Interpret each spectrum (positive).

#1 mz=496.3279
strong (>30%): 88.0393 [C3H6NO2+] 106.0499 [C3H8NO3+] 319.2420 [C24H31+ (loss of C3H15NO7)] 337.2522 [C24H33O+ (loss of C3H13NO6)] 442.2952 [C27H40NO4+ (loss of 3 H2O)] 460.3059 [C27H42NO5+ (loss of 2 H2O)] 496.3267 [C27H46NO7+ (precursor)]
medium (5-30%): 227.1431 [C16H19O+] 355.2628 424.2838
Result: C27H45NO7, [M+H]+: Ser-CA or an isomer (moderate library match). CC(CCC(=O)NC(CO)C(=O)O)C1CCC2C3C(O)CC4CC(O)CCC4(C)C3CC(O)C12C. (Steroids and steroid derivatives). It comes off at 252 s.

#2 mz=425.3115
strong (>30%): 59.0496 [C3H7O+] 117.0910 [C6H13O2+]
medium (5-30%): 57.0340 [C3H5O+] 175.1328 [C9H19O3+]
weak (<5%): 99.0805 [C6H11O+] 115.0753 [C6H11O2+]
Result: Level 2: PPG (7) | C21H44O8 | [M+H]+ | O(CC(C)O)C(C)COC(C)COC(C)COC(C)COC(C)COC(C)CO. (Organooxygen compounds). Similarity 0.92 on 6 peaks. It comes off at 254 s.

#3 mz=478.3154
strong (>30%): 106.0498 [C3H8NO3+] 319.2415 [C24H31+ (loss of C3H13NO6)] 337.2521 [C24H33O+ (loss of C3H11NO5)] 442.2949 [C27H40NO4+ (loss of 2 H2O)]
medium (5-30%): 60.0448 [C2H6NO+] 188.0915 [C8H14NO4+] 209.1323 [C16H17+] 213.1636 [C16H21+] 227.1429 [C16H19O+] 460.3053 [C27H42NO5+ (loss of H2O)]
Result: Composition C27H44NO6+; not identified further. Likely class: Steroids and steroid derivatives. It comes off at 261 s.

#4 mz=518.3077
strong (>30%): 413.2660 [C24H38NaO4+ (loss of C3H7NO3)] 518.3085 [C27H45NNaO7+ (precursor)]
medium (5-30%): 128.0317 [C3H7NNaO3+] 500.2980 [C27H43NNaO6+ (loss of H2O)]
weak (<5%): 395.2554 [C24H36NaO3+ (loss of C3H9NO4)] 414.2694 431.2765 456.3081 [C26H43NNaO4+ (loss of CH2O3)] 482.2876 501.3014
Result: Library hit: Ser-CA; C27H45NO7; [M+Na]+; CC(CCC(=O)NC(CO)C(=O)O)C1CCC2C3C(O)CC4CC(O)CCC4(C)C3CC(O)C12C. Could also be Ser-aMCA (CC(CCC(=O)NC(CO)C(=O)O)C1CCC2C3C(O)C(O)C4CC(O)CCC4(C)C3CCC12C). Compound class: Steroids and steroid derivatives. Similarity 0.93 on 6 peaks. It comes off at 261 s.

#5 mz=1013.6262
strong (>30%): 518.3085 [C27H45NNaO7+]
medium (5-30%): 413.2661 500.2981 [C27H43NNaO6+] 519.3118
weak (<5%): 128.0317
Result: Composition C54H90N2NaO14+; not identified further. This ion alone may not settle the call. It comes off at 262 s.

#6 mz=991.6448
strong (>30%): 106.0498 [C3H8NO3+] 337.2522 [C24H33O+] 442.2950 [C27H40NO4+] 460.3055 [C27H42NO5+]
medium (5-30%): 209.1324 [C16H17+] 227.1430 [C16H19O+] 319.2417 [C24H31+] 443.2983 478.3161 [C27H44NO6+] 496.3267 [C27H46NO7+]
Result: Composition C54H91N2O14+; not identified further. Likely class: Steroids and steroid derivatives. It comes off at 262 s.
Chance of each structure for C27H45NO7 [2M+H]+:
0.30 Ser-CA, CC(CCC(=O)NC(CO)C(=O)O)C1CCC2C3C(O)CC4CC(O)CCC4(C)C3CC(O)C12C
0.70 not listed

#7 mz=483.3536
strong (>30%): 59.0496 [C3H7O+]
medium (5-30%): 57.0339 [C3H5O+] 117.0909 [C6H13O2+] 175.1328 [C9H19O3+]
weak (<5%): 115.0754 [C6H11O2+] 233.1746 [C12H25O4+]
Result: Neutral formula C24H50O9 ([M+H]+); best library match PPG (8), SMILES CC(O)COC(C)COC(C)COC(C)COC(C)COC(C)COC(C)COC(C)CO. It comes off at 278 s.

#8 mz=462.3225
strong (>30%): 106.0499 [C3H8NO3+] 444.3102 [C27H42NO4+ (loss of H2O)]
medium (5-30%): 60.0448 [C2H6NO+] 80.9479 161.1325 [C12H17+] 188.0916 [C8H14NO4+] 201.1639 [C15H21+] 215.1797 [C16H23+] 321.2574 [C24H33+ (loss of C3H11NO5)] 339.2686 [C24H35O+ (loss of C3H9NO4)]
Result: Composition C27H44NO5+; not identified further. Likely class: Steroids and steroid derivatives. It comes off at 291 s.

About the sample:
Instrument: Q Exactive
Method: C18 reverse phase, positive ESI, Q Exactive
Material: cholic acid conjugated with Ser
Run type: standard
Project: ONR Primary Bile acids
Tags: GNPS, Metabolomics, Bile acids
